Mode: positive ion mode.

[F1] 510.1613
91.0549 (999, C7H7+), 85.0291 (221, C4H5O2+), 97.0290 (205, C5H5O2+), 335.0917 (156, C20H15O5+), 127.0393 (150, C6H7O3+), 269.0807 (149, C16H13O4+), 81.0343 (107, C5H5O+), 145.0497 (106, C6H9O4+), 353.1025 (106, C20H17O6+), 69.0344 (101, C4H5O+), 87.0085 (89, C3H3O3+), 109.0289 (82, C6H5O2+), 311.0910 (58), 105.0189 (57, C3H5O4+), 293.0826 (56), 167.0341 (53, C8H7O4+), 159.0290 (51, C6H7O5+), 439.1010 (51), 99.0446 (50, C5H7O2+), 165.0911 (46, C10H13O2+), 245.0452 (43, C13H9O5+), 55.0186 (41, C3H3O+)
Call: Likely formula C23H24O12 ([M+NH4]+, ion C23H28NO12+). Class: Organooxygen compounds. (p = 0.97). Collision energy 27.5.

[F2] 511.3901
493.3793 (999, C32H49N2O2+ loss of H2O), 79.0550 (638, C6H7+), 107.0860 (495, C8H11+), 246.1854 (381, C16H24NO+), 105.0704 (380, C8H9+), 91.0549 (338, C7H7+), 81.0706 (297, C6H9+), 133.1015 (286, C10H13+), 72.0816 (273, C4H10N+), 248.2013 (245, C16H26NO+), 119.0859 (244, C9H11+), 147.1171 (224, C11H15+), 93.0705 (183, C7H9+), 67.0552 (179, C5H7+), 511.3921 (177, precursor), 131.0857 (151, C10H11+), 175.1119 (133, C12H15O+), 157.1012 (128, C12H13+), 184.0738 (118), 145.1012 (105, C11H13+), 95.0861 (101, C7H11+), 95.0499 (94, C6H7O+)
Call: Ion formula probably C32H51N2O3+. (p = 0.68). Collision energy 27.5.
Candidates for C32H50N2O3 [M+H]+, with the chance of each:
O=CC12CCCCCCCCCCN3CCC4C(CN5CCCC=CCC=CC=CC(O)C(O)C45C31)C2 (0.08)
saraine A, [O-]C1C23CCCCCCCCCCN4CCC5C(C2)C[N+]12CCCC=CCC=CC=CC(O)C(O)C52C43 (0.06)
O=CC1CCCCCCCCCN2CCC3C4CC1C2C31C(O)C(O)C=CC=CCC=CCCCN1C4 (0.04)
not listed (0.82)

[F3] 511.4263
160.0759 (999, C10H10NO+), 511.4263 (165, precursor), 191.1181 (116, C11H15N2O+), 148.0759 (97, C9H10NO+), 132.0810 (62, C9H10N+), 115.0547 (40, C9H7+), 468.3848 (29)
Call: Composition C33H55N2O2+; not identified further. (p = 0.99). Collision energy 27.5.

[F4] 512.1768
154.0501 (999, C7H8NO3+), 280.0820 (259, C13H14NO6+), 298.0924 (92, C13H16NO7+), 464.1560 (71, C22H26NO10+ loss of CH4O2), 136.0395 (69, C7H6NO2+), 92.0502 (50, C6H6N+), 163.0392 (30)
Call: Ion formula probably C23H30NO12+. (p = 0.79). Collision energy 27.5.

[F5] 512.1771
167.0706 (999, C9H11O3+), 227.0917 (566, C11H15O5+), 177.0549 (436, C10H9O3+), 124.0397 (307, C6H6NO2+), 209.0811 (290, C11H13O4+), 268.0818 (268, C12H14NO6+), 149.0600 (190, C9H9O2+), 121.0652 (130, C8H9O+), 106.0293 (115, C6H4NO+), 137.0600 (100, C8H9O2+), 131.0494 (92, C9H7O+), 464.1559 (90, C22H26NO10+ loss of CH4O2), 250.0713 (66, C12H12NO5+), 103.0549 (60, C8H7+), 91.0549 (53, C7H7+), 494.1659 (53, C23H28NO11+ loss of H2O), 159.0444 (52, C10H7O2+), 107.0499 (38), 123.0447 (37), 93.0705 (31), 140.0468 (29), 155.0701 (29)
Call: Composition C23H30NO12+; not identified further. (p = 0.99). Collision energy 27.5.

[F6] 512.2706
153.1276 (999, C10H17O+), 85.0291 (280, C4H5O2+), 135.1170 (200, C10H15+), 81.0706 (180, C6H9+), 145.0499 (162, C6H9O4+), 71.0500 (124, C4H7O+), 93.0705 (122, C7H9+), 163.0604 (90, C6H11O5+), 107.0861 (81, C8H11+), 127.0396 (72, C6H7O3+), 124.0397 (69), 97.0291 (68, C5H5O2+), 79.0549 (41, C6H7+), 69.0344 (37), 114.0555 (37), 325.1133 (34), 81.0341 (30), 109.0289 (29), 73.0656 (28), 109.1016 (26), 55.0551 (25), 468.2889 (25)
Call: Likely formula C22H38O12 ([M+NH4]+, ion C22H42NO12+). (p = 0.96). Collision energy 27.5.

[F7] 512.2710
153.1276 (999, C10H17O+), 85.0291 (395, C4H5O2+), 145.0498 (194, C6H9O4+), 135.1171 (165, C10H15+), 81.0707 (147, C6H9+), 97.0290 (106, C5H5O2+), 71.0500 (103, C4H7O+), 127.0394 (103, C6H7O3+), 93.0705 (101, C7H9+), 163.0604 (92, C6H11O5+), 107.0861 (75, C8H11+), 69.0344 (68, C4H5O+), 58.0661 (54), 60.0453 (48), 350.2896 (46), 124.0398 (40), 79.0550 (38), 109.0289 (37), 147.0443 (35), 61.0294 (32), 95.0861 (29), 91.0546 (28)
Call: Likely formula C22H38O12 ([M+NH4]+, ion C22H42NO12+). (p = 0.96). Collision energy 27.5.

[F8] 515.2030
163.0392 (999, C9H7O3+), 160.0759 (799, C10H10NO+), 515.2031 (512, precursor), 148.0758 (241, C9H10NO+), 191.1181 (231, C11H15N2O+), 135.0442 (128, C8H7O2+), 145.0285 (120, C9H5O2+), 322.1060 (78), 117.0339 (72, C8H5O+), 161.0598 (70, C10H9O2+), 146.0603 (59, C9H8NO+), 89.0391 (48, C7H5+), 132.0810 (44, C9H10N+), 81.0342 (32), 115.0547 (32), 325.0928 (32), 307.0811 (30), 134.0606 (24), 85.0291 (20), 109.0287 (20)
Call: Likely formula C26H30N2O9 ([M+H]+, ion C26H31N2O9+). (p = 0.99). Collision energy 27.5.
Candidates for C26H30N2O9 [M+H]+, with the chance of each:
CNCCc1c[nH]c2ccc(OC3OC(COC(=O)C=Cc4ccc(O)c(O)c4)C(O)C(O)C3O)cc12 (in silico) (0.23)
not listed (0.77)

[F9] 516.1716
127.0393 (999, C6H7O3+), 97.0290 (413, C5H5O2+), 81.0342 (340, C5H5O+), 109.0289 (338, C6H5O2+), 69.0343 (184, C4H5O+), 231.0503 (128, C9H11O7+), 85.0291 (95, C4H5O2+), 213.0393 (85, C9H9O6+), 99.0445 (68, C5H7O2+), 87.0083 (64, C3H3O3+), 317.0502 (51, C12H13O10+), 71.0500 (41, C4H7O+), 53.0395 (40, C4H5+), 108.0448 (38), 498.1732 (34), 105.0189 (33), 67.0186 (31), 145.0497 (25), 84.0816 (20)
Call: Likely formula C22H26O13 ([M+NH4]+, ion C22H30NO13+). (p = 0.99). Collision energy 27.5.

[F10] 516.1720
127.0393 (999, C6H7O3+), 97.0291 (440, C5H5O2+), 109.0289 (381, C6H5O2+), 81.0343 (349, C5H5O+), 69.0344 (189, C4H5O+), 231.0504 (119, C9H11O7+), 99.0447 (98, C5H7O2+), 213.0396 (98, C9H9O6+), 85.0291 (85, C4H5O2+), 87.0084 (66, C3H3O3+), 53.0396 (53, C4H5+), 71.0501 (42, C4H7O+), 317.0497 (42), 67.0188 (37), 108.0451 (34), 105.0185 (32)
Call: Likely formula C22H26O13 ([M+NH4]+, ion C22H30NO13+). (p = 0.99). Collision energy 27.5.

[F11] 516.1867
498.1763 (999, C26H28NO9+ loss of H2O), 516.1870 (606, precursor), 335.0908 (339), 480.1660 (241, C26H26NO8+ loss of 2 H2O), 84.0816 (183, C5H10N+), 365.1022 (157, C21H17O6+), 396.1447 (148, C22H22NO6+), 309.0757 (127, C18H13O5+), 347.0916 (111), 121.0288 (110, C7H5O2+), 295.0604 (98, C17H11O5+), 217.0499 (95, C12H9O4+), 323.0918 (90, C19H15O5+), 321.0753 (87), 348.1230 (80, C21H18NO4+), 375.1241 (79, C23H19O5+), 389.1022 (79, C23H17O6+), 349.1071 (73, C21H17O5+), 431.1136 (70, C25H19O7+ loss of CH11NO3), 307.0607 (67, C18H11O5+), 420.1464 (66, C24H22NO6+ loss of C2H8O4), 307.0975 (59, C19H15O4+)
Call: Likely formula C26H29NO10 ([M+H]+, ion C26H30NO10+). (p = 0.98). Collision energy 27.5.

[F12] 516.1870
498.1765 (999, C26H28NO9+ loss of H2O), 121.0288 (719, C7H5O2+), 480.1662 (703, C26H26NO8+ loss of 2 H2O), 84.0815 (684, C5H10N+), 420.1446 (532, C24H22NO6+ loss of C2H8O4), 366.1343 (426, C21H20NO5+), 116.0711 (384, C5H10NO2+), 335.0918 (342, C20H15O5+), 450.1556 (300, C25H24NO7+ loss of CH6O3), 70.0660 (288, C4H8N+), 462.1554 (233, C26H24NO7+ loss of 3 H2O), 139.0392 (220, C7H7O3+), 516.1862 (198, precursor), 444.1447 (161, C26H22NO6+ loss of H8O4), 396.1446 (142, C22H22NO6+), 348.1242 (141, C21H18NO4+), 361.1072 (125), 375.1253 (119), 72.0817 (108, C4H10N+), 163.0392 (106, C9H7O3+), 346.1094 (99), 389.1020 (92, C23H17O6+)
Call: Composition C26H30NO10+; not identified further. (p = 1.00). Collision energy 27.5.

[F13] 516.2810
84.0815 (999, C5H10N+), 516.2809 (615, precursor), 130.0865 (430, C6H12NO2+), 274.1286 (160, C12H20NO6+), 163.0392 (93, C9H7O3+), 256.1181 (84, C12H18NO5+), 128.0708 (80, C6H10NO2+), 81.0706 (64, C6H9+), 292.1397 (48, C12H22NO7+), 70.0659 (42, C4H8N+), 82.0658 (38), 498.2709 (36), 107.0861 (30), 79.0552 (27), 85.0292 (27), 93.0705 (26), 95.0859 (24), 105.0706 (24), 69.0343 (21), 133.1012 (21), 119.0856 (20)
Call: The ion is best explained as C25H42NO10+. Collision energy 27.5.

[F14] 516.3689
161.0599 (999, C10H9O2+), 105.0704 (839, C8H9+), 81.0706 (806, C6H9+), 193.0862 (682, C11H13O3+), 133.0651 (532, C9H9O+), 107.0860 (430, C8H11+), 95.0861 (389, C7H11+), 93.0705 (381, C7H9+), 109.1016 (357, C8H13+), 79.0550 (304, C6H7+), 119.0859 (280, C9H11+), 133.1015 (277, C10H13+), 121.1015 (248, C9H13+), 135.1171 (229, C10H15+), 91.0547 (200, C7H7+), 67.0551 (190, C5H7+), 149.1326 (176, C11H17+), 69.0707 (167, C5H9+), 115.0546 (135, C9H7+), 147.1169 (132, C11H15+), 123.1171 (123, C9H15+), 55.0551 (118, C4H7+)
Call: Composition C31H50NO5+; not identified further. Class: Prenol lipids. (p = 1.00). Collision energy 27.5.

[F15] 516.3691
161.0601 (999, C10H9O2+), 105.0704 (898, C8H9+), 193.0863 (706, C11H13O3+), 81.0707 (604, C6H9+), 95.0862 (464, C7H11+), 107.0861 (456, C8H11+), 133.0650 (454, C9H9O+), 93.0705 (448, C7H9+), 121.1016 (344, C9H13+), 109.1017 (312, C8H13+), 119.0859 (304, C9H11+), 67.0552 (241, C5H7+), 91.0549 (230, C7H7+), 79.0551 (214, C6H7+), 135.1171 (204, C10H15+), 147.1171 (175, C11H15+), 133.1012 (166, C10H13+), 149.1325 (157, C11H17+), 69.0707 (153, C5H9+), 167.0706 (153, C9H11O3+), 115.0547 (132, C9H7+), 161.1326 (129, C12H17+)
Call: Likely formula C31H46O5 ([M+NH4]+, ion C31H50NO5+). (p = 1.00). Collision energy 27.5.

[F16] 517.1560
163.0391 (999, C9H7O3+), 84.0815 (138, C5H10N+), 135.0442 (121, C8H7O2+), 145.0286 (83, C9H5O2+), 85.0291 (68, C4H5O2+), 117.0338 (51, C8H5O+), 130.0864 (51, C6H12NO2+), 89.0393 (44), 97.0291 (28), 85.0848 (23)
Call: Formula only (level 4): ion C22H20F3N8O4+; adduct uncertain. Collision energy 27.5.

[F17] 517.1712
137.0599 (999, C8H9O2+), 517.1709 (639, precursor), 149.0236 (328, C8H5O3+), 85.0291 (240, C4H5O2+), 325.1073 (172, C19H17O5+), 135.0444 (169, C8H7O2+), 69.0344 (112, C4H5O+), 355.1182 (108, C20H19O6+), 143.0493 (84, C10H7O+), 201.0548 (72, C12H9O3+), 337.1072 (72, C20H17O5+), 177.0550 (70, C10H9O3+), 97.0290 (65, C5H5O2+), 173.0600 (62, C11H9O2+), 115.0548 (57, C9H7+), 122.0364 (56), 127.0395 (50, C6H7O3+), 81.0342 (41, C5H5O+), 203.0705 (41, C12H11O3+), 145.0285 (40, C9H5O2+), 93.0705 (36), 151.0392 (34)
Call: Composition C26H29O11+; not identified further. (p = 0.96). Collision energy 27.5.

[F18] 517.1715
137.0599 (999, C8H9O2+), 517.1710 (331, precursor), 325.1073 (159, C19H17O5+), 149.0236 (112, C8H5O3+), 355.1180 (87, C20H19O6+), 135.0443 (86, C8H7O2+), 122.0367 (53), 143.0494 (53, C10H7O+), 173.0601 (34), 203.0705 (34), 85.0292 (30), 201.0549 (24), 115.0546 (21)
Call: Composition C26H29O11+; not identified further. (p = 0.96). Collision energy 27.5.

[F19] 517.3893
517.3903 (999, precursor), 81.0706 (321, C6H9+), 67.0551 (278, C5H7+), 95.0861 (238, C7H11+), 93.0705 (228, C7H9+), 119.0861 (198, C9H11+), 105.0705 (195, C8H9+), 107.0861 (171, C8H11+), 91.0551 (156, C7H7+), 133.1016 (156, C10H13+), 79.0552 (153, C6H7+), 109.1016 (149, C8H13+), 121.1014 (147, C9H13+), 499.3774 (132), 131.0858 (130, C10H11+), 425.3412 (130, C29H45O2+ loss of C3H8O3), 145.1014 (125, C11H13+), 147.1170 (110, C11H15+), 69.0707 (109, C5H9+), 55.0552 (88, C4H7+), 159.1166 (88, C12H15+), 83.0863 (69, C6H11+)
Call: Composition C32H53O5+; not identified further. (p = 0.98). Collision energy 27.5.

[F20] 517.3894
517.3895 (999, precursor), 81.0706 (272, C6H9+), 95.0861 (265, C7H11+), 67.0551 (228, C5H7+), 93.0705 (227, C7H9+), 119.0859 (221, C9H11+), 105.0704 (212, C8H9+), 79.0550 (175, C6H7+), 499.3792 (167, C32H51O4+ loss of H2O), 107.0861 (163, C8H11+), 131.0856 (156, C10H11+), 91.0549 (154, C7H7+), 121.1016 (138, C9H13+), 133.1015 (133, C10H13+), 69.0707 (127, C5H9+), 145.1015 (127, C11H13+), 55.0552 (118, C4H7+), 425.3432 (117, C29H45O2+ loss of C3H8O3), 109.1017 (109, C8H13+), 159.1170 (108, C12H15+), 147.1169 (105, C11H15+), 173.1331 (105, C13H17+)
Call: Composition C32H53O5+; not identified further. (p = 0.98). Collision energy 27.5.

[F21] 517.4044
517.4066 (999, precursor), 107.0496 (528, C7H7O+), 81.0706 (481, C6H9+), 95.0861 (420, C7H11+), 119.0860 (329, C9H11+), 105.0704 (321, C8H9+), 69.0707 (292, C5H9+), 93.0705 (289, C7H9+), 107.0860 (278, C8H11+), 67.0551 (261, C5H7+), 109.1016 (253, C8H13+), 121.0651 (235, C8H9O+), 133.1017 (233, C10H13+), 133.0650 (228, C9H9O+), 91.0549 (190, C7H7+), 499.3929 (162), 121.1015 (152, C9H13+), 55.0552 (150, C4H7+), 135.1170 (145, C10H15+), 145.0647 (131, C10H9O+), 147.1168 (131, C11H15+), 145.1013 (126, C11H13+)
Call: Ion formula probably C36H53O2+. (p = 0.82). Collision energy 27.5.
Candidates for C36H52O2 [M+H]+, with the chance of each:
cholest-5-en-3I(2)-yl cinnamate, CC(C)CCCC(C)C1CCC2C3CC=C4CC(OC(=O)C=Cc5ccccc5)CCC4(C)C3CCC12C (0.19)
C=Cc1ccc(C(=O)OC2CCC3(C)C(=CCC4C3CCC3(C)C(C(C)CCCC(C)C)CCC43)C2)cc1 (0.16)
CCC(CCC(C)C1CCC2C3=CC=C4CC(OC(=O)c5ccccc5)CCC4(C)C3CCC21C)C(C)C (0.08)
CCC(C=CC(C)C1CCC2C3=CCC4CC(OC(=O)c5ccccc5)CCC4(C)C3CCC21C)C(C)C (0.05)
not listed (0.52)

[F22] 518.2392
518.2394 (999, precursor), 280.1098 (678, C18H16O3+•), 58.0661 (483, C3H8N+), 311.1281 (403, C19H19O4+), 296.1047 (388, C18H16O4+•), 265.0863 (294, C17H13O3+), 281.0813 (220, C17H13O4+), 473.1812 (94, C25H29O9+ loss of C2H7N), 237.0916 (64, C16H13O2+), 253.0868 (39, C16H13O3+), 279.1024 (34, C18H15O3+), 85.0291 (31, C4H5O2+), 69.0343 (18), 249.0916 (17), 251.1075 (15), 281.1127 (15), 264.0779 (14)
Call: Likely formula C27H35NO9 ([M+H]+, ion C27H36NO9+). (p = 0.97). Collision energy 27.5.
Candidates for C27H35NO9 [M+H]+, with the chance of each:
COc1cc2c(ccc3c(CCN(C)C)cc(OC)c(OC)c32)cc1OC1OC(CO)C(O)C(O)C1O (in silico) (0.12)
not listed (0.88)

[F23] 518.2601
189.1639 (999, C14H21+), 133.1014 (775, C10H13+), 107.0860 (723, C8H11+), 135.1171 (623, C10H15+), 93.0705 (548, C7H9+), 105.0704 (492, C8H9+), 119.0859 (448, C9H11+), 95.0861 (418, C7H11+), 147.1169 (407, C11H15+), 235.1696 (348, C15H23O2+), 109.1016 (340, C8H13+), 179.1069 (335, C11H15O2+), 69.0707 (318, C5H9+), 217.1589 (308, C15H21O+), 81.0706 (286, C6H9+), 91.0548 (260, C7H7+), 121.1016 (257, C9H13+), 79.0549 (171, C6H7+), 85.0291 (162, C4H5O2+), 105.0187 (151, C3H5O4+), 125.0602 (124, C7H9O2+), 161.0962 (124, C11H13O+)
Call: Likely formula C24H36O11 ([M+NH4]+, ion C24H40NO11+). (p = 0.99). Collision energy 27.5.

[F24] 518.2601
189.1637 (999, C14H21+), 107.0859 (695, C8H11+), 133.1015 (674, C10H13+), 135.1170 (672, C10H15+), 93.0705 (544, C7H9+), 119.0857 (480, C9H11+), 105.0702 (424, C8H9+), 147.1168 (394, C11H15+), 95.0860 (365, C7H11+), 217.1592 (355, C15H21O+), 235.1692 (341, C15H23O2+), 179.1069 (338, C11H15O2+), 109.1014 (295, C8H13+), 69.0708 (287, C5H9+), 91.0549 (264, C7H7+), 81.0706 (256, C6H9+), 121.1015 (223, C9H13+), 85.0290 (215, C4H5O2+), 79.0550 (199, C6H7+), 161.0959 (169, C11H13O+), 137.0598 (136, C8H9O2+), 67.0549 (132, C5H7+)
Call: Likely formula C24H36O11 ([M+NH4]+, ion C24H40NO11+). (p = 0.99). Collision energy 27.5.

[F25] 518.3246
184.0735 (999, C5H15NO4P+), 86.0971 (303, C5H12N+), 125.0001 (210, C2H6O4P+), 60.0817 (61, C3H10N+), 518.3248 (35, precursor), 71.0738 (30), 104.1075 (30), 98.9846 (25)
Call: [M+H]+ of LPC 18:3, C26H48NO7P (rule-based lipid annotation). Collision energy 27.5.

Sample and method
Study organism: Zanthoxylum armatum
Acquired on: Q Exactive
Title: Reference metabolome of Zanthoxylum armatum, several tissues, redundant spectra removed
